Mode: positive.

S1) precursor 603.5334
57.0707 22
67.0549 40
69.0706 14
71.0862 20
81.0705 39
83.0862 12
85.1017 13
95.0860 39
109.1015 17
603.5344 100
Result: Likely formula C39H72O5 ([M+H-H2O]+, ion C39H71O4+). Likely class: Glycerolipids. Retention time: 442 s.
Annotated peaks: 57.0707 C4H9+ | 67.0549 C5H7+ | 69.0706 C5H9+ | 71.0862 C5H11+ | 81.0705 C6H9+ | 83.0862 C6H11+ | 85.1017 C6H13+ | 95.0860 C7H11+ | 109.1015 C8H13+ | 603.5344 C39H71O4+ (precursor)

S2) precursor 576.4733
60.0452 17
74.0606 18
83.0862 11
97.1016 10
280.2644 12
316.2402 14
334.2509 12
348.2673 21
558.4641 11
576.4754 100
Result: Formula only (level 4): C32H66NO5P, [M+H]+. Retention time: 454 s.
Annotated peaks: 60.0452 C2H6NO+ | 74.0606 C3H8NO+ | 83.0862 C6H11+ | 97.1016 C7H13+ | 280.2644 C18H34NO+ | 334.2509 C17H37NO3P+ | 348.2673 C18H39NO3P+ | 558.4641 C32H65NO4P+ loss of H2O | 576.4754 C32H67NO5P+ (precursor)

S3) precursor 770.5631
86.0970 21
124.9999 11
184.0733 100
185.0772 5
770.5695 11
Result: Likely formula C43H80NO8P ([M+H]+, ion C43H81NO8P+). Likely class: Glycerophospholipids. Retention time: 456 s.
Annotated peaks: 86.0970 C5H12N+ | 124.9999 C2H6O4P+ | 184.0733 C5H15NO4P+ | 770.5695 C43H81NO8P+ (precursor)

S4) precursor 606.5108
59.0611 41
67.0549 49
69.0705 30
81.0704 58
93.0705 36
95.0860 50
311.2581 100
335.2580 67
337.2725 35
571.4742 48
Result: Lipid: DG 34:4 (C37H64O5, [M+NH4]+). Only the total of carbons and double bonds is known. Retention time: 474 s.
Annotated peaks: 67.0549 C5H7+ | 69.0705 C5H9+ | 81.0704 C6H9+ | 93.0705 C7H9+ | 95.0860 C7H11+ | 311.2581 C19H35O3+ | 335.2580 C21H35O3+ | 571.4742 C37H63O4+ loss of H2O + NH3

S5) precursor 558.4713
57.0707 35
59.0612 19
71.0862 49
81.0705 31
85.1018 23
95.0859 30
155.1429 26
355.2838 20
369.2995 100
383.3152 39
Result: Likely formula C32H60O6 ([M+NH4]+, ion C32H64NO6+). Likely class: Glycerolipids. Retention time: 478 s.
Annotated peaks: 57.0707 C4H9+ | 71.0862 C5H11+ | 81.0705 C6H9+ | 85.1018 C6H13+ | 95.0859 C7H11+ | 155.1429 C10H19O+ | 355.2838 C21H39O4+ | 369.2995 C22H41O4+ | 383.3152 C23H43O4+

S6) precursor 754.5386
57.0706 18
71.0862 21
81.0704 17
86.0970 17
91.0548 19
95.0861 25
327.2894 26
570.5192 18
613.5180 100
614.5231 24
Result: Likely formula C42H76NO8P ([M+H]+, ion C42H77NO8P+). Likely class: Glycerophospholipids. Retention time: 505 s.
Annotated peaks: 57.0706 C4H9+ | 71.0862 C5H11+ | 81.0704 C6H9+ | 86.0970 C5H12N+ | 91.0548 C7H7+ | 95.0861 C7H11+ | 327.2894 C20H39O3+ | 613.5180 C40H69O4+

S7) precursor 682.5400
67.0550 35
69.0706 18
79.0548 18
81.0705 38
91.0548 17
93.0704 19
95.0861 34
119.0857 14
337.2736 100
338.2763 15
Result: Lipid: DG 18:2_22:6 (C43H68O5, [M+NH4]+). Retention time: 510 s.
Annotated peaks: 67.0550 C5H7+ | 69.0706 C5H9+ | 79.0548 C6H7+ | 81.0705 C6H9+ | 91.0548 C7H7+ | 93.0704 C7H9+ | 95.0861 C7H11+ | 119.0857 C9H11+ | 337.2736 C21H37O3+

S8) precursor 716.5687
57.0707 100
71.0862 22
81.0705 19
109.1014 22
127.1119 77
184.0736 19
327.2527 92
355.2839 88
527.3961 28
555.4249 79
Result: Likely formula C40H74O9 ([M+NH4]+, ion C40H78NO9+). Likely class: Glycerolipids. Retention time: 514 s.
Ranked candidates for C40H74O9 [M+NH4]+: CCCCCCCCCC(=O)OC(COCC(COC(=O)CCCCCCC)OC(=O)CCCCCCC)COC(=O)CCCCCCC (in silico) 0.07 | CCCCCCCCCC(=O)OCC(COCC(COC(=O)CCCCCCC)OC(=O)CCCCCCC)OC(=O)CCCCCCC (in silico) 0.06 | not listed 0.87
Annotated peaks: 57.0707 C4H9+ | 71.0862 C5H11+ | 81.0705 C6H9+ | 109.1014 C8H13+ | 127.1119 C8H15O+ | 184.0736 C9H12O4+• | 327.2527 C19H35O4+ | 355.2839 C21H39O4+ | 527.3961 C30H55O7+ | 555.4249 C32H59O7+

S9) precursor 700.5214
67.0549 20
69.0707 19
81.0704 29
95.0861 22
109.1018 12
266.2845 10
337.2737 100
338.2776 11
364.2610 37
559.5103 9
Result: The ion is C39H75NO7P+. Retention time: 520 s.
Annotated peaks: 67.0549 C5H7+ | 69.0707 C5H9+ | 81.0704 C6H9+ | 95.0861 C7H11+ | 109.1018 C8H13+ | 266.2845 C18H36N+ | 337.2737 C21H37O3+ | 364.2610 C18H39NO4P+ | 559.5103 C37H67O3+

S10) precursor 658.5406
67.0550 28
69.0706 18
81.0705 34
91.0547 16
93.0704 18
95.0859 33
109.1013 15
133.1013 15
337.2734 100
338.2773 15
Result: Likely formula C41H68O5 ([M+NH4]+, ion C41H72NO5+). Retention time: 538 s.
Annotated peaks: 67.0550 C5H7+ | 69.0706 C5H9+ | 81.0705 C6H9+ | 91.0547 C7H7+ | 93.0704 C7H9+ | 95.0859 C7H11+ | 109.1013 C8H13+ | 133.1013 C10H13+ | 337.2734 C21H37O3+

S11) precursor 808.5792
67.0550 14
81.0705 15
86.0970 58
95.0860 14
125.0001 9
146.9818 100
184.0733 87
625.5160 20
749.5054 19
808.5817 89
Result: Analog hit: PC 34:1 | [M+Na]+ | delta +26.0157 | +C2H2. Ion C44H84NNaO8P+, neutral C44H84NO8P. The scaffold is a hypothesis. Retention time: 562 s.
Annotated peaks: 81.0705 C6H9+ | 86.0970 C5H12N+ | 95.0860 C7H11+ | 146.9818 C2H5NaO4P+ | 808.5817 C44H84NNaO8P+ (precursor)

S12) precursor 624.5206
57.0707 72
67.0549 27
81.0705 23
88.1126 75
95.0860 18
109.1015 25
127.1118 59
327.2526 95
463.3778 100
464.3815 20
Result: The ion is C37H70NO6+. Likely class: Glycerolipids. Retention time: 566 s.
Annotated peaks: 57.0707 C4H9+ | 67.0549 C5H7+ | 81.0705 C6H9+ | 95.0860 C7H11+ | 109.1015 C8H13+ | 127.1118 C8H15O+ | 327.2526 C19H35O4+ | 463.3778 C29H51O4+

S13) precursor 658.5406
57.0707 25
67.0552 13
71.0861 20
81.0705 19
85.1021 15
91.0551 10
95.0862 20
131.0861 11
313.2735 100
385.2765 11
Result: Level 3: DG 16:0_22:6 | C41H68O5 | [M+NH4]+. Retention time: 583 s.
Annotated peaks: 57.0707 C4H9+ | 67.0552 C5H7+ | 71.0861 C5H11+ | 81.0705 C6H9+ | 85.1021 C6H13+ | 91.0551 C7H7+ | 95.0862 C7H11+ | 131.0861 C10H11+ | 313.2735 C19H37O3+ | 385.2765 C25H37O3+

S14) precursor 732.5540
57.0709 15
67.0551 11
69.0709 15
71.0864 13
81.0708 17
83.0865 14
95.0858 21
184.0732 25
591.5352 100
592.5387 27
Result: The ion is C40H79NO8P+. Likely class: Glycerophospholipids. Retention time: 605 s.
Annotated peaks: 57.0709 C4H9+ | 67.0551 C5H7+ | 69.0709 C5H9+ | 71.0864 C5H11+ | 81.0708 C6H9+ | 83.0865 C6H11+ | 95.0858 C7H11+ | 184.0732 C5H15NO4P+ | 591.5352 C38H71O4+

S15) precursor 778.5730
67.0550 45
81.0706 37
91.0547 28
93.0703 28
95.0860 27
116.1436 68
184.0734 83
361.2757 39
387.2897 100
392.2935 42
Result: The ion is C45H81NO7P+. Retention time: 609 s.
Annotated peaks: 67.0550 C5H7+ | 81.0706 C6H9+ | 91.0547 C7H7+ | 93.0703 C7H9+ | 95.0860 C7H11+ | 116.1436 C7H18N+ | 184.0734 C5H15NO4P+ | 361.2757 C23H37O3+ | 387.2897 C25H39O3+ | 392.2935 C20H43NO4P+

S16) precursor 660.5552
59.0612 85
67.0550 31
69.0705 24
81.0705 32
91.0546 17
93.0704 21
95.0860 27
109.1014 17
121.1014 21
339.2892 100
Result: Level 3: DG 38:5 | C41H70O5 | [M+NH4]+. Sum composition; the individual chains are not resolved. Retention time: 620 s.
Annotated peaks: 67.0550 C5H7+ | 69.0705 C5H9+ | 81.0705 C6H9+ | 91.0546 C7H7+ | 93.0704 C7H9+ | 95.0860 C7H11+ | 109.1014 C8H13+ | 121.1014 C9H13+ | 339.2892 C21H39O3+

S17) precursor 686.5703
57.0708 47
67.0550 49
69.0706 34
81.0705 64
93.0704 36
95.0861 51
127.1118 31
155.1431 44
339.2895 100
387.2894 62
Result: The ion is C43H76NO5+. Likely class: Glycerolipids. Retention time: 628 s.
Annotated peaks: 57.0708 C4H9+ | 67.0550 C5H7+ | 69.0706 C5H9+ | 81.0705 C6H9+ | 93.0704 C7H9+ | 95.0861 C7H11+ | 127.1118 C8H15O+ | 155.1431 C10H19O+ | 339.2895 C21H39O3+ | 387.2894 C25H39O3+

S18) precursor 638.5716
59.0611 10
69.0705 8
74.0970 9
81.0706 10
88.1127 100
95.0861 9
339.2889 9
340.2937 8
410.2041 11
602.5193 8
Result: The ion is C39H76NO5+. Likely class: Glycerolipids. Retention time: 629 s.
Annotated peaks: 69.0705 C5H9+ | 81.0706 C6H9+ | 95.0861 C7H11+ | 339.2889 C21H39O3+

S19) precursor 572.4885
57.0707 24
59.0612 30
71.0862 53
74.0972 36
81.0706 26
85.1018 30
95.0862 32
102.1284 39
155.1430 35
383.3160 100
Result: The ion is C33H66NO6+. Likely class: Glycerolipids. Retention time: 637 s.
Annotated peaks: 57.0707 C4H9+ | 71.0862 C5H11+ | 81.0706 C6H9+ | 85.1018 C6H13+ | 95.0862 C7H11+ | 155.1430 C10H19O+ | 383.3160 C23H43O4+

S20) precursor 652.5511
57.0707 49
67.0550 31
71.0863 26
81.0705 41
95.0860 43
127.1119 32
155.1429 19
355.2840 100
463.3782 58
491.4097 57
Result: triacylglycerol; TG 36:2; C39H70O6; [M+NH4]+. Sum composition; the individual chains are not resolved. Retention time: 640 s.
Annotated peaks: 57.0707 C4H9+ | 67.0550 C5H7+ | 71.0863 C5H11+ | 81.0705 C6H9+ | 95.0860 C7H11+ | 127.1119 C8H15O+ | 155.1429 C10H19O+ | 355.2840 C21H39O4+ | 463.3782 C29H51O4+ | 491.4097 C31H55O4+

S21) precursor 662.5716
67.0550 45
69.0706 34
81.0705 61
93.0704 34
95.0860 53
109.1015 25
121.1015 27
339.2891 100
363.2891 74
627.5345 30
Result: Fragments are those of a diacylglycerol. Mass fits DG 18:1_20:3, C41H72O5, as [M+NH4]+. Retention time: 642 s.
Annotated peaks: 67.0550 C5H7+ | 69.0706 C5H9+ | 81.0705 C6H9+ | 93.0704 C7H9+ | 95.0860 C7H11+ | 109.1015 C8H13+ | 121.1015 C9H13+ | 339.2891 C21H39O3+ | 363.2891 C23H39O3+ | 627.5345 C41H71O4+ loss of H2O + NH3

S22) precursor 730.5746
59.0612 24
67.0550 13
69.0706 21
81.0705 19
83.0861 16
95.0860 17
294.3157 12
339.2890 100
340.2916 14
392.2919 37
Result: The ion is C41H81NO7P+. Likely class: Glycerophospholipids. Retention time: 651 s.
Annotated peaks: 67.0550 C5H7+ | 69.0706 C5H9+ | 81.0705 C6H9+ | 83.0861 C6H11+ | 95.0860 C7H11+ | 294.3157 C20H40N+ | 339.2890 C21H39O3+ | 392.2919 C20H43NO4P+

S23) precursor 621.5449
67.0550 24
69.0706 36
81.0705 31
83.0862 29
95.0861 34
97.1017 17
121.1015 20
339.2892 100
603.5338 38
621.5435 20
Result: Tentative composition C39H73O5+. Retention time: 659 s.
Annotated peaks: 67.0550 C5H7+ | 69.0706 C5H9+ | 81.0705 C6H9+ | 83.0862 C6H11+ | 95.0861 C7H11+ | 97.1017 C7H13+ | 121.1015 C9H13+ | 339.2892 C21H39O3+ | 603.5338 C39H71O4+ loss of H2O | 621.5435 C39H73O5+ (precursor)

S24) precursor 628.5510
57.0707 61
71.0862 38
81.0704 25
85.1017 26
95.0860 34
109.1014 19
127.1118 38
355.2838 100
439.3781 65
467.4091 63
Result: Lipid: TG 34:0 (C37H70O6, [M+NH4]+). Retention time: 662 s.
Annotated peaks: 57.0707 C4H9+ | 71.0862 C5H11+ | 81.0704 C6H9+ | 85.1017 C6H13+ | 95.0860 C7H11+ | 109.1014 C8H13+ | 127.1118 C8H15O+ | 355.2838 C21H39O4+ | 439.3781 C27H51O4+ | 467.4091 C29H55O4+

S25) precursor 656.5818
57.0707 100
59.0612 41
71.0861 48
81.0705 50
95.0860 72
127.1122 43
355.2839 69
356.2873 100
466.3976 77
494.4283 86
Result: The ion is C39H78NO6+. Likely class: Glycerolipids. Retention time: 662 s.
Annotated peaks: 57.0707 C4H9+ | 71.0861 C5H11+ | 81.0705 C6H9+ | 95.0860 C7H11+ | 127.1122 C8H15O+ | 355.2839 C21H39O4+

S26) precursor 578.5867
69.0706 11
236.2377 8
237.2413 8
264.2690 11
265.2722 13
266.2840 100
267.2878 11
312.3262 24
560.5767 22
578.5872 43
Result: The ion is C38H76NO2+. Retention time: 663 s.
Annotated peaks: 69.0706 C5H9+ | 236.2377 C16H30N+ | 264.2690 C18H34N+ | 266.2840 C18H36N+ | 312.3262 C20H42NO+ | 560.5767 C38H74NO+ loss of H2O | 578.5872 C38H76NO2+ (precursor)

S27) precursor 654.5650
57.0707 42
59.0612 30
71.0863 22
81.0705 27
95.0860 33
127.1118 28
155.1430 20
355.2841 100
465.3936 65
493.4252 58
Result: Level 3: TG 36:1 | C39H72O6 | [M+NH4]+. Only the total of carbons and double bonds is known. Retention time: 663 s.
Annotated peaks: 57.0707 C4H9+ | 71.0863 C5H11+ | 81.0705 C6H9+ | 95.0860 C7H11+ | 127.1118 C8H15O+ | 155.1430 C10H19O+ | 355.2841 C21H39O4+ | 465.3936 C29H53O4+ | 493.4252 C31H57O4+

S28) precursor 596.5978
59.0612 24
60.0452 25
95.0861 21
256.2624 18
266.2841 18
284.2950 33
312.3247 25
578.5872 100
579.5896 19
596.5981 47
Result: Likely formula C38H77NO3 ([M+H]+, ion C38H78NO3+). Retention time: 672 s.
Annotated peaks: 60.0452 C2H6NO+ | 95.0861 C7H11+ | 266.2841 C18H36N+ | 284.2950 C18H38NO+ | 578.5872 C38H76NO2+ loss of H2O | 596.5981 C38H78NO3+ (precursor)

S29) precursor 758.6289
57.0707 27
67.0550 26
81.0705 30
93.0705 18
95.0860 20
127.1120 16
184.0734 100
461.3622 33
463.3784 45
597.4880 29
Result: Level 4: C47H84NO6+. Retention time: 679 s.
Annotated peaks: 57.0707 C4H9+ | 67.0550 C5H7+ | 81.0705 C6H9+ | 93.0705 C7H9+ | 95.0860 C7H11+ | 127.1120 C8H15O+ | 184.0734 C9H12O4+• | 461.3622 C29H49O4+ | 463.3784 C29H51O4+ | 597.4880 C39H65O4+

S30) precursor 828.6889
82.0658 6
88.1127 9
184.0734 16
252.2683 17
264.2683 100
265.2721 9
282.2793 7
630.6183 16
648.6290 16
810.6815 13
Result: Likely formula C48H93NO9 ([M+H]+, ion C48H94NO9+). Likely class: Sphingolipids. Retention time: 681 s.
Ranked candidates for C48H93NO9 [M+H]+: CCCCCCCCCCCCCC=CC(O)C(COC1OC(CO)C(O)C(O)C1O)NC(=O)OCCCCCCCCCCCCCCCCCCCCCCC 0.21 | not listed 0.79
Annotated peaks: 82.0658 C5H8N+ | 88.1127 C5H14N+ | 184.0734 C9H12O4+• | 252.2683 C17H34N+ | 264.2683 C18H34N+ | 282.2793 C18H36NO+ | 630.6183 C42H80NO2+ | 648.6290 C42H82NO3+ | 810.6815 C48H92NO8+ loss of H2O

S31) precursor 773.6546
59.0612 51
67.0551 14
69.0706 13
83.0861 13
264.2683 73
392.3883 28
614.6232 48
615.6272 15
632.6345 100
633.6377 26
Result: The ion is C44H90N2O6P+. Likely class: Organic phosphoric acids and derivatives. Retention time: 685 s.
Annotated peaks: 59.0612 C2H7N2+ | 67.0551 C5H7+ | 69.0706 C5H9+ | 83.0861 C6H11+ | 264.2683 C18H34N+ | 392.3883 C26H50NO+ | 614.6232 C42H80NO+ | 632.6345 C42H82NO2+

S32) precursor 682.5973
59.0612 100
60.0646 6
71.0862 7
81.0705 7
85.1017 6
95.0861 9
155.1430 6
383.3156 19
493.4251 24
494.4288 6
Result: triacylglycerol; TG 38:1; C41H76O6; [M+NH4]+. Sum composition; the individual chains are not resolved. Retention time: 687 s.
Annotated peaks: 71.0862 C5H11+ | 81.0705 C6H9+ | 85.1017 C6H13+ | 95.0861 C7H11+ | 155.1430 C10H19O+ | 383.3156 C23H43O4+ | 493.4251 C31H57O4+

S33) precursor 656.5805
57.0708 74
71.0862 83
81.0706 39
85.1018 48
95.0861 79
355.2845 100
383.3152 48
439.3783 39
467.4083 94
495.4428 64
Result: The ion is C39H78NO6+. Likely class: Glycerolipids. Retention time: 688 s.
Annotated peaks: 57.0708 C4H9+ | 71.0862 C5H11+ | 81.0706 C6H9+ | 85.1018 C6H13+ | 95.0861 C7H11+ | 355.2845 C21H39O4+ | 383.3152 C23H43O4+ | 439.3783 C27H51O4+ | 467.4083 C29H55O4+ | 495.4428 C31H59O4+

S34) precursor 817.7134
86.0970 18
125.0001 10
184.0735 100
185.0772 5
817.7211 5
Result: sphingomyelin; SM 42:0;O2; C47H97N2O6P; [M+H]+. Retention time: 690 s.
Annotated peaks: 86.0970 C5H12N+ | 125.0001 C2H6O4P+ | 184.0735 C5H15NO4P+ | 817.7211 C47H98N2O6P+ (precursor)

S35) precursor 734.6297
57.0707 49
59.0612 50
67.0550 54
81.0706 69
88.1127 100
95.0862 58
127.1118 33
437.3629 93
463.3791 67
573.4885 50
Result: The ion is C45H84NO6+. Likely class: Glycerolipids. Retention time: 693 s.
Annotated peaks: 57.0707 C4H9+ | 67.0550 C5H7+ | 81.0706 C6H9+ | 95.0862 C7H11+ | 127.1118 C8H15O+ | 437.3629 C27H49O4+ | 463.3791 C29H51O4+ | 573.4885 C37H65O4+

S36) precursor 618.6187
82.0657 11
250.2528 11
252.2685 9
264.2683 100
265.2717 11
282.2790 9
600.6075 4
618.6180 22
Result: Lipid: Cer 18:1;O2/23:0 (C41H81NO3, [M+H-H2O]+). Double-bond positions are not determined. Retention time: 697 s.
Annotated peaks: 82.0657 C5H8N+ | 250.2528 C17H32N+ | 252.2685 C17H34N+ | 264.2683 C18H34N+ | 282.2790 C18H36NO+ | 600.6075 C41H78NO+ loss of H2O | 618.6180 C41H80NO2+ (precursor)

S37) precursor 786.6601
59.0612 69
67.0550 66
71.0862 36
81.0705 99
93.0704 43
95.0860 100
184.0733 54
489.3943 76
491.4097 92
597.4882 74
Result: [M+NH4]+ of TG 46:5, C49H84O6 (rule-based lipid annotation). Retention time: 699 s.
Annotated peaks: 67.0550 C5H7+ | 71.0862 C5H11+ | 81.0705 C6H9+ | 93.0704 C7H9+ | 95.0860 C7H11+ | 489.3943 C31H53O4+ | 491.4097 C31H55O4+ | 597.4882 C39H65O4+

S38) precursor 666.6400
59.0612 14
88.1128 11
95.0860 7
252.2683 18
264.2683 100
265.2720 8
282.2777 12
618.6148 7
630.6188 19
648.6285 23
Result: Level 3: C42H83NO4 | [M+H]+ | Cer 42:1;O3 or isomer. Only the total of carbons and double bonds is known. (ceramide). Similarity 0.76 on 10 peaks. Retention time: 700 s.
Annotated peaks: 252.2683 C17H34N+ | 264.2683 C18H34N+ | 630.6188 C42H80NO2+ loss of 2 H2O | 648.6285 C42H82NO3+ loss of H2O

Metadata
Organism: Homo sapiens
Extract: chloroform/methanol (2:1)
Material: plasma
Dataset: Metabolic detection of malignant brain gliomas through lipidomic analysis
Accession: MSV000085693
